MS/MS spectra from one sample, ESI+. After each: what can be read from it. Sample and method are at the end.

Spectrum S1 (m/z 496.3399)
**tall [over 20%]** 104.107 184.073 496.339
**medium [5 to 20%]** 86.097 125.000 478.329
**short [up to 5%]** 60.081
Fragments are those of a lysophosphatidylcholine. Mass fits LPC 16:0, C24H50NO7P, as [M+H]+. Retention 9.1 min.

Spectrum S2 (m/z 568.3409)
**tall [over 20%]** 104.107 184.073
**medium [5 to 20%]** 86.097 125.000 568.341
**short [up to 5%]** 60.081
Lipid: LPC 22:6 (C30H50NO7P, [M+H]+). Retention 8.7 min.

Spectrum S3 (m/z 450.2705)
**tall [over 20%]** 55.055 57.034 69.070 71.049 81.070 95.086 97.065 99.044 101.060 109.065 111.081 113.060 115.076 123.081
C21H40NO9+; most likely C21H36O9 as [M+NH4]+. No structure assigned. Retention 9.0 min.

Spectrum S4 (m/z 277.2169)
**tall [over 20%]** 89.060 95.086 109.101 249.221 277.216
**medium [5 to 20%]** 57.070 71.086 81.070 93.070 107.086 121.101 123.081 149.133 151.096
Ion formula C18H29O2+; adduct and structure open. Retention 8.8 min.

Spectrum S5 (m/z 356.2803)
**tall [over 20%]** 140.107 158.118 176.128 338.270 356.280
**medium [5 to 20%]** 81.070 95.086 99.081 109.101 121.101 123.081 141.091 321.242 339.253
Ion formula C20H38NO4+; adduct and structure open. Retention 8.7 min.

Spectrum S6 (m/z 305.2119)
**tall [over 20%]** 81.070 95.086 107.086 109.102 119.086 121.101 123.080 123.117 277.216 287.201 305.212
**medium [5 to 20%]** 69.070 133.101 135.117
Ion formula C19H29O3+; adduct and structure open. Retention 9.0 min.

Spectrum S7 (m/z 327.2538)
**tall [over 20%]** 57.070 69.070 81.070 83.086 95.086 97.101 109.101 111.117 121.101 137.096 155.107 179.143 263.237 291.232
Ion formula C19H35O4+; adduct and structure open. Retention 8.9 min.

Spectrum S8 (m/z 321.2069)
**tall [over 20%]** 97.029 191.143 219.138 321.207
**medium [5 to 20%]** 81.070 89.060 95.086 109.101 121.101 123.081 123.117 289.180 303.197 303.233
C19H29O4+; most likely C19H28O4 as [M+H]+. No structure assigned. Retention 8.9 min.

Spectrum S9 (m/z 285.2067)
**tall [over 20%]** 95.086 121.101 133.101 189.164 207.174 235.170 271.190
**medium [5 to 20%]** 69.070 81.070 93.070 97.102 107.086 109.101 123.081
C16H29O4+; most likely C16H28O4 as [M+H]+. No structure assigned. Retention 9.1 min.

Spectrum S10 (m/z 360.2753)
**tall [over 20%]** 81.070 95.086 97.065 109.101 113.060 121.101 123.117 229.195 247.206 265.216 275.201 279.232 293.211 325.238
Ion formula C19H38NO5+; adduct and structure open. Retention 8.8 min.

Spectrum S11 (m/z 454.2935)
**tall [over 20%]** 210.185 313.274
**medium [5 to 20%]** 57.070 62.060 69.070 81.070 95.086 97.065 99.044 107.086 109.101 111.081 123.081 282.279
[M+H]+ of LPE 16:0, C21H44NO7P (rule-based lipid annotation). Retention 9.0 min.

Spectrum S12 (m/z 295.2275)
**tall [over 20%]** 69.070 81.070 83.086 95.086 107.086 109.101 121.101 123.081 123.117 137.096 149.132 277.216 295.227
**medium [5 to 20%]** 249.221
Ion formula C18H31O3+; adduct and structure open. Retention 8.9 min.

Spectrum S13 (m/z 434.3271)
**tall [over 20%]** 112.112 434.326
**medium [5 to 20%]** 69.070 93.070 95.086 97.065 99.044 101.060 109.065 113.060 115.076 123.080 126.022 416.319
Ion formula C26H44NO4+; adduct and structure open. Class: Steroids and steroid derivatives. Retention 8.8 min.

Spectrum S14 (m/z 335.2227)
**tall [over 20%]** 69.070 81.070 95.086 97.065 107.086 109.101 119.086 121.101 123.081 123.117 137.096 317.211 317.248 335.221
Ion formula C20H31O4+; adduct and structure open. Retention 9.0 min.

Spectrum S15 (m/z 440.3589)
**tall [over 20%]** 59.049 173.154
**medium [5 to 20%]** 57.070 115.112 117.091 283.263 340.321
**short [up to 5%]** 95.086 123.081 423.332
C22H50NO7+; most likely C22H46O7 as [M+NH4]+. No structure assigned. Class: Organooxygen compounds. Retention 8.9 min.
Structure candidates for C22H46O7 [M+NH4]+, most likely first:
CCCCOCC(C)OCC(C)OCC(C)OCC(C)OCC(C)OCC(C)O 0.44
CCCCOC(C)COC(C)COC(C)COC(C)COC(C)COC(C)CO 0.14
CC(C)COC(C)COC(C)COC(C)COC(C)COC(C)COC(C)CO 0.05
not listed 0.37

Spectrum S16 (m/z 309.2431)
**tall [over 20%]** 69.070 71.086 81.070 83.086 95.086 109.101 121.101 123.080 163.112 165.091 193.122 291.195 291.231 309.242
Ion formula C19H33O3+; adduct and structure open. Retention 9.0 min.

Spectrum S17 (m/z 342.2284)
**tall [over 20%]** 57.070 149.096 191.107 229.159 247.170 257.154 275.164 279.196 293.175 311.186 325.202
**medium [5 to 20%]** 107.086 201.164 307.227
C18H32NO5+; most likely C18H28O5 as [M+NH4]+. No structure assigned. Retention 8.7 min.

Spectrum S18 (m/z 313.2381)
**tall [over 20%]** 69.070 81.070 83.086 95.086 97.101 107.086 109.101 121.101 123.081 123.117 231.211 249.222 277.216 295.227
Ion formula C18H33O4+; adduct and structure open. Retention 8.8 min.

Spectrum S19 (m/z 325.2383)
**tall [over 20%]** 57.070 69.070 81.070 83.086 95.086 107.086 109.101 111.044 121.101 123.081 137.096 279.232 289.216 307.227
Level 3: related to the [M+H-H2O]+ ion of 8-hydroxy-8-(3-octyloxiran-2-yl)octanoic acid, CCCCCCCCC1OC1C(O)CCCCCCC(=O)O, with +CO (+27.9949 Da). (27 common, 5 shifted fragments) That gives C19H33O4+. The formula is firmer than the structure. Retention 8.8 min.

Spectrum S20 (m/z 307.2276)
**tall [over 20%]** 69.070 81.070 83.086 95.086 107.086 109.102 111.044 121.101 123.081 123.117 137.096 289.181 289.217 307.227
Ion formula C19H31O3+; adduct and structure open. Retention 8.7 min.

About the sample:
Source given for the study: environmental samples
Acquired on: Q Exactive
Preparation in this study: Seawater (200 L) filtered, acidified, solid phase extracted (PPL), eluted; analysed by LC-MS/MS in positive mode, data-dependent acquisition, Q Exactive.
Study design: An inter-laboratory comparison of LC-MS/MS analysis of a surface dissolved organic matter (DOM) sample from a pier seawater collection, extracted by solid phase extraction. The runs compare different sample amounts or elution preparations of the same DOM extract.
Setting: pier surface seawater
Material: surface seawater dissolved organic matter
Extract: solid phase extraction (PPL)
Method: positive mode, MS2 DDA, Q Exactive
Study: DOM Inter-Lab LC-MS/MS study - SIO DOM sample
